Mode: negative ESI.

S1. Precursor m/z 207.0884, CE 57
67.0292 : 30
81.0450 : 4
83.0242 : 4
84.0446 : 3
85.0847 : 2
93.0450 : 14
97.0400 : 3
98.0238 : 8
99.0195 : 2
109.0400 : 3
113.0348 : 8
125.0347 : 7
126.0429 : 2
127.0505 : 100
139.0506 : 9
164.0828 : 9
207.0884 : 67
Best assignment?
Likely formula C9H12N4O2 ([M-H]-, ion C9H11N4O2-). Likely class: Carboxylic acids and derivatives. Retention time: 137 s.
Assigned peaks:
  207.0884 C9H11N4O2- precursor
  164.0828 C8H10N3O- loss of HNCO
  139.0506 C6H7N2O2- loss of C3H4N2
  127.0505 C5H7N2O2- loss of C4H4N2
  125.0347 C5H5N2O2- loss of C4H6N2
  113.0348 C4H5N2O2- loss of C5H6N2
  98.0238 C4H4NO2-
  93.0450 C5H5N2-
  81.0450 C4H5N2-
  67.0292 C3H3N2-
Possible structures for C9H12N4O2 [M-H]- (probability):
  3-(1H-imidazol-5-ylmethyl)-6-methylpiperazine-2,5-dione, CC1NC(=O)C(Cc2cnc[nH]2)NC1=O (in silico) (15%)
  none of these (85%)

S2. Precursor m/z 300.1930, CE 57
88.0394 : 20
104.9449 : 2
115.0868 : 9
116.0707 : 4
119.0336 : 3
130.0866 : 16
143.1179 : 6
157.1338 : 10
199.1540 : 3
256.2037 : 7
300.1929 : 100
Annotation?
Likely formula C14H27N3O4 ([M-H]-, ion C14H26N3O4-). Retention time: 144 s.
Assigned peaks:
  300.1929 C14H26N3O4- precursor
  256.2037 C13H26N3O2- loss of CO2
  157.1338 C8H17N2O-
  143.1179 C7H15N2O-
  130.0866 C6H12NO2-
  119.0336 C4H7O4-
  116.0707 C5H10NO2-
  115.0868 C5H11N2O-
  88.0394 C3H6NO2-
Possible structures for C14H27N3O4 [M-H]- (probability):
  Val-Ala-Ile, CCC(C)C(NC(=O)C(C)NC(=O)C(N)C(C)C)C(=O)O (6%)
  Val-Ala-Leu, CC(C)CC(NC(=O)C(C)NC(=O)C(N)C(C)C)C(=O)O (6%)
  none of these (88%)

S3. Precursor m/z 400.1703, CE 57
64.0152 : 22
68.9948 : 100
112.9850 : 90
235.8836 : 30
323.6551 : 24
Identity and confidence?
Likely formula C13H25N3O4 ([M+CF3COO]-, ion C15H25F3N3O6-). Likely class: Polypeptides. Another ion of the same compound would help confirm this. Retention time: 145 s.
Assigned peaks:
  112.9850 C2F3O2-
  68.9948 CF3-

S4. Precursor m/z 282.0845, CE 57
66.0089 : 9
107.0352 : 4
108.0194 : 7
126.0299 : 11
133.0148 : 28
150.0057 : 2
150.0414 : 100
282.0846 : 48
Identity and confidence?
Neutral formula C10H13N5O5 ([M-H]-); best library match Guanosine, SMILES Nc1nc(=O)c2ncn(C3OC(CO)C(O)C3O)c2[nH]1. Retention time: 143 s.
Assigned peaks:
  282.0846 C10H12N5O5- precursor
  150.0414 C5H4N5O- from *n1cnc2c(=O)nc(N)[nH]c21
  126.0299 C4H4N3O2-
  108.0194 C4H2N3O-

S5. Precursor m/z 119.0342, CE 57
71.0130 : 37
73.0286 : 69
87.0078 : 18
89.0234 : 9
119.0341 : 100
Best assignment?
Composition C4H7O4-; not identified further. Retention time: 147 s.
Assigned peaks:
  119.0341 C4H7O4- precursor
  89.0234 C3H5O3- loss of CH2O
  87.0078 C3H3O3- loss of CH4O
  73.0286 C3H5O2- loss of CH2O2
  71.0130 C3H3O2- loss of CH4O2

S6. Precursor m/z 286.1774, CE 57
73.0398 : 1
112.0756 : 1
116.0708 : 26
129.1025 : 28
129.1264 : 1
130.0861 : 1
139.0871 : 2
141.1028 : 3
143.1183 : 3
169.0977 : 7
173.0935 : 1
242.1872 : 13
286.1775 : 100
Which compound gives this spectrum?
Composition C13H24N3O4-; not identified further. May be an in-source fragment. Retention time: 145 s.
Assigned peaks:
  286.1775 C13H24N3O4- precursor
  242.1872 C12H24N3O2- loss of CO2
  169.0977 C8H13N2O2-
  143.1183 C7H15N2O-
  141.1028 C7H13N2O-
  139.0871 C7H11N2O-
  129.1025 C6H13N2O-
  116.0708 C5H10NO2-

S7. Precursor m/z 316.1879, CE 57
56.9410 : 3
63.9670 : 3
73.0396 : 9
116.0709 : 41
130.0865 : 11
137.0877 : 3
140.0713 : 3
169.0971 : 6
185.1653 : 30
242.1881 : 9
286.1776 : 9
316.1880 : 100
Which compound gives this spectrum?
Likely formula C14H27N3O5 ([M-H]-, ion C14H26N3O5-). Retention time: 143 s.
Assigned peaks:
  316.1880 C14H26N3O5- precursor
  286.1776 C13H24N3O4- loss of CH2O
  242.1881 C12H24N3O2- loss of C2H2O3
  185.1653 C10H21N2O-
  169.0971 C8H13N2O2-
  140.0713 C7H10NO2-
  130.0865 C6H12NO2-
  116.0709 C5H10NO2-
  73.0396 C2H5N2O-
Possible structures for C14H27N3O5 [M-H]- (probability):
  Ser-Ile-Val, CCC(C)C(NC(=O)C(N)CO)C(=O)NC(C(=O)O)C(C)C (17%)
  Ser-Leu-Val, CC(C)CC(NC(=O)C(N)CO)C(=O)NC(C(=O)O)C(C)C (16%)
  none of these (67%)

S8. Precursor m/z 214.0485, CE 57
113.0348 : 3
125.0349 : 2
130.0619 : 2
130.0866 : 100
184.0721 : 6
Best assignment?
Not annotated. Retention time: 139 s.

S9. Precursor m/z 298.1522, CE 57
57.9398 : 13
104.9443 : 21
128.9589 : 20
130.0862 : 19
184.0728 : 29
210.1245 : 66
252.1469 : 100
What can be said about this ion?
Composition C12H20N5O4-; not identified further. Another ion of the same compound would help confirm this. Retention time: 138 s.
Assigned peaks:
  252.1469 C11H18N5O2- loss of CH2O2
  210.1245 C10H16N3O2- loss of C2H4N2O2
  130.0862 C6H12NO2-

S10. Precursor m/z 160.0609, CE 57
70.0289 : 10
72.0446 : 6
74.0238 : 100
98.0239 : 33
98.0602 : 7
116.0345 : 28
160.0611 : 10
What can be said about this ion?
[M-H]- of C6H11NO4; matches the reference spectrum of OC(=O)C(NC(C)=O)C(C)O. Retention time: 146 s.
Assigned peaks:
  160.0611 C6H10NO4- precursor
  116.0345 C4H6NO3- loss of C2H4O
  98.0239 C4H4NO2- loss of C2H6O2
  74.0238 C2H4NO2- glycinate
  72.0446 C3H6NO- loss of C3H4O3
  70.0289 C3H4NO- loss of C3H6O3

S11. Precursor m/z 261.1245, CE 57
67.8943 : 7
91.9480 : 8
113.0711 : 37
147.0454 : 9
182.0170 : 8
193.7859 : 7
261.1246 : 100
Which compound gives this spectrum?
Composition C14H17N2O3-; not identified further. Retention time: 140 s.
Assigned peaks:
  261.1246 C14H17N2O3- precursor
  147.0454 C9H7O2-
  113.0711 C5H9N2O-

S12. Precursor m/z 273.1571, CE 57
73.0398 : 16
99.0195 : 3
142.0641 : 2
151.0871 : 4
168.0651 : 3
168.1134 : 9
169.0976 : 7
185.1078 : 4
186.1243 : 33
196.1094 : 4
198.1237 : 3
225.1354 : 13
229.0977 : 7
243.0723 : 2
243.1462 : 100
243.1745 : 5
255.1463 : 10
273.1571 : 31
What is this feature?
Likely formula C11H22N4O4 ([M-H]-, ion C11H21N4O4-). Likely class: Carboxylic acids and derivatives. Retention time: 143 s.
Assigned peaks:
  273.1571 C11H21N4O4- precursor
  255.1463 C11H19N4O3- loss of H2O
  243.1462 C10H19N4O3- loss of CH2O
  225.1354 C10H17N4O2- loss of CH4O2
  186.1243 C8H16N3O2- loss of C3H5NO2
  169.0976 C8H13N2O2-
  168.1134 C8H14N3O-
  151.0871 C8H11N2O-
  73.0398 C2H5N2O-
Possible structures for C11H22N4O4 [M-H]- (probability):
  CC(C)CC(NC(=O)C(N)CO)C(=O)NCC(N)=O (23%)
  CCC(C)C(NC(=O)C(N)CO)C(=O)NCC(N)=O (in silico) (3%)
  none of these (74%)

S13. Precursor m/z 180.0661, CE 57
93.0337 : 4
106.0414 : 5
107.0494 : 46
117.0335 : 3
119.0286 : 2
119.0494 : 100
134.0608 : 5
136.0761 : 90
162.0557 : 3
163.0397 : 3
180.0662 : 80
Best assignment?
Likely formula C9H11NO3 ([M-H]-, ion C9H10NO3-). Retention time: 142 s.
Assigned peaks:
  180.0662 C9H10NO3- precursor
  136.0761 C8H10NO- loss of CO2
  134.0608 C8H8NO- loss of CH2O2
  119.0494 C8H7O- loss of CH3NO2
  107.0494 C7H7O- loss of C2H3NO2

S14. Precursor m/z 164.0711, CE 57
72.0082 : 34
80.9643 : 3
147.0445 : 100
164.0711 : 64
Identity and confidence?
Composition C9H10NO2-; not identified further. Likely class: Carboxylic acids and derivatives. Retention time: 137 s.
Assigned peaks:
  164.0711 C9H10NO2- precursor
  147.0445 C9H7O2- loss of NH3
  72.0082 C2H2NO2- loss of C7H8

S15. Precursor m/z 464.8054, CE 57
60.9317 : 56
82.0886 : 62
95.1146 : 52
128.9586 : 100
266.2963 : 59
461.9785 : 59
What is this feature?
Unknown. Retention time: 140 s.

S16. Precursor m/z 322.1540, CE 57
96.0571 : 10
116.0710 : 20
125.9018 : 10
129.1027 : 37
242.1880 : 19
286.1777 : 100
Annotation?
Likely formula C13H25N3O4 ([M+Cl]-, ion C13H25ClN3O4-). Retention time: 145 s.
Assigned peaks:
  286.1777 C13H24N3O4- loss of HCl
  242.1880 C12H24N3O2- loss of CHClO2
  129.1027 C6H13N2O-
  116.0710 C5H10NO2-
  96.0571 C4H6N3-
Possible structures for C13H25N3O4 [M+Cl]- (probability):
  Ile-Gly-Val, CCC(C)C(N)C(=O)NCC(=O)NC(C(=O)O)C(C)C (11%)
  Leu-Gly-Val, CC(C)CC(N)C(=O)NCC(=O)NC(C(=O)O)C(C)C (10%)
  none of these (79%)

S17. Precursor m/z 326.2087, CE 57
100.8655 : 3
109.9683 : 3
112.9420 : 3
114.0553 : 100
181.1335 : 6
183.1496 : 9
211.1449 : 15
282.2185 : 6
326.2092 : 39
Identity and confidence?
Likely formula C16H29N3O4 ([M-H]-, ion C16H28N3O4-). Retention time: 137 s.
Assigned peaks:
  326.2092 C16H28N3O4- precursor
  282.2185 C15H28N3O2- loss of CO2
  211.1449 C11H19N2O2-
  183.1496 C10H19N2O-
  181.1335 C10H17N2O-
  114.0553 C5H8NO2-

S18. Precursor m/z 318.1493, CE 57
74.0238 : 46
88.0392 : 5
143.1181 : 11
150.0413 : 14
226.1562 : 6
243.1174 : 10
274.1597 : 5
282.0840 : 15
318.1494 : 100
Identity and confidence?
Likely formula C13H25N3O4S ([M-H]-, ion C13H24N3O4S-). Retention time: 143 s.
Assigned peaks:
  318.1494 C13H24N3O4S- precursor
  274.1597 C12H24N3O2S- loss of CO2
  243.1174 C11H19N2O2S- loss of C2H5NO2
  143.1181 C7H15N2O-
  88.0392 C3H6NO2-
  74.0238 C2H4NO2-
Possible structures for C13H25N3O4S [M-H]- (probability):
  Met-Ile-Gly, CCC(C)C(NC(=O)C(N)CCSC)C(=O)NCC(=O)O (17%)
  Met-Leu-Gly, CSCCC(N)C(=O)NC(CC(C)C)C(=O)NCC(=O)O (16%)
  none of these (67%)

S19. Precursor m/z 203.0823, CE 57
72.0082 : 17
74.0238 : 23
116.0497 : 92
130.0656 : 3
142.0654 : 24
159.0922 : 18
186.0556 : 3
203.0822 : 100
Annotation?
C11H12N2O2, seen as [M-H]-. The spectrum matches Tryptophan, NC(Cc1c[nH]c2ccccc12)C(=O)O (MSI level 2). Retention time: 137 s.
Assigned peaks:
  203.0822 C11H11N2O2- precursor
  186.0556 C11H8NO2- loss of NH3
  159.0922 C10H11N2- loss of CO2
  142.0654 C10H8N- loss of CH3NO2
  130.0656 C9H8N- from *Cc1c[nH]c2ccccc12
  116.0497 C8H6N- from *c1c[nH]c2ccccc12
  74.0238 C2H4NO2- glycinate
  72.0082 C2H2NO2-

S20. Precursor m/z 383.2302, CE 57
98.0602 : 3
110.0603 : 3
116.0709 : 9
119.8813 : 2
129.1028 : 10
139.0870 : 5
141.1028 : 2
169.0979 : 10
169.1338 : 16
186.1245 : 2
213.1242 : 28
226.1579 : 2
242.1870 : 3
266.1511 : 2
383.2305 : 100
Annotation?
Composition C18H31N4O5-; not identified further. Retention time: 136 s.
Assigned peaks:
  383.2305 C18H31N4O5- precursor
  266.1511 C13H20N3O3-
  242.1870 C12H24N3O2-
  226.1579 C16H20N-
  213.1242 C10H17N2O3-
  186.1245 C8H16N3O2-
  169.1338 C9H17N2O-
  169.0979 C8H13N2O2-
  141.1028 C7H13N2O-
  139.0870 C7H11N2O-
  129.1028 C6H13N2O-
  116.0709 C5H10NO2-
  110.0603 C6H8NO-
  98.0602 C5H8NO-

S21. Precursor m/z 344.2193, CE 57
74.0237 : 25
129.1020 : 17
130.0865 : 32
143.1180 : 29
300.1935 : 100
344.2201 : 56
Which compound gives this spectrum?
Likely formula C16H31N3O5 ([M-H]-, ion C16H30N3O5-). Retention time: 142 s.
Assigned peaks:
  344.2201 C16H30N3O5- precursor
  300.1935 C14H26N3O4- loss of C2H4O
  143.1180 C7H15N2O-
  130.0865 C6H12NO2-
  129.1020 C6H13N2O-
  74.0237 C2H4NO2-
Possible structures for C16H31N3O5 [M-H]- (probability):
  Ile-Ile-Thr, CCC(C)C(N)C(=O)NC(C(=O)NC(C(=O)O)C(C)O)C(C)CC (8%)
  Ile-Leu-Thr, CCC(C)C(N)C(=O)NC(CC(C)C)C(=O)NC(C(=O)O)C(C)O (5%)
  Leu-Leu-Thr, CC(C)CC(N)C(=O)NC(CC(C)C)C(=O)NC(C(=O)O)C(C)O (5%)
  Leu-Ile-Thr, CCC(C)C(NC(=O)C(N)CC(C)C)C(=O)NC(C(=O)O)C(C)O (5%)
  none of these (77%)

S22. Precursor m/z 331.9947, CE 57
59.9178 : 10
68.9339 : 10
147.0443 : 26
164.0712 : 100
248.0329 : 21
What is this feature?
Unassigned. Retention time: 138 s.

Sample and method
Acquired on: Thermo Q Exactive HF hybrid Orbitrap
Run type: pooled QC
Run details: material: Media; sample source: bacterial growth media; chromatography: HILIC; ACQUITY UPLC BEH Amide (150 x 2.1mm,1.7um); factor: Pool
Project: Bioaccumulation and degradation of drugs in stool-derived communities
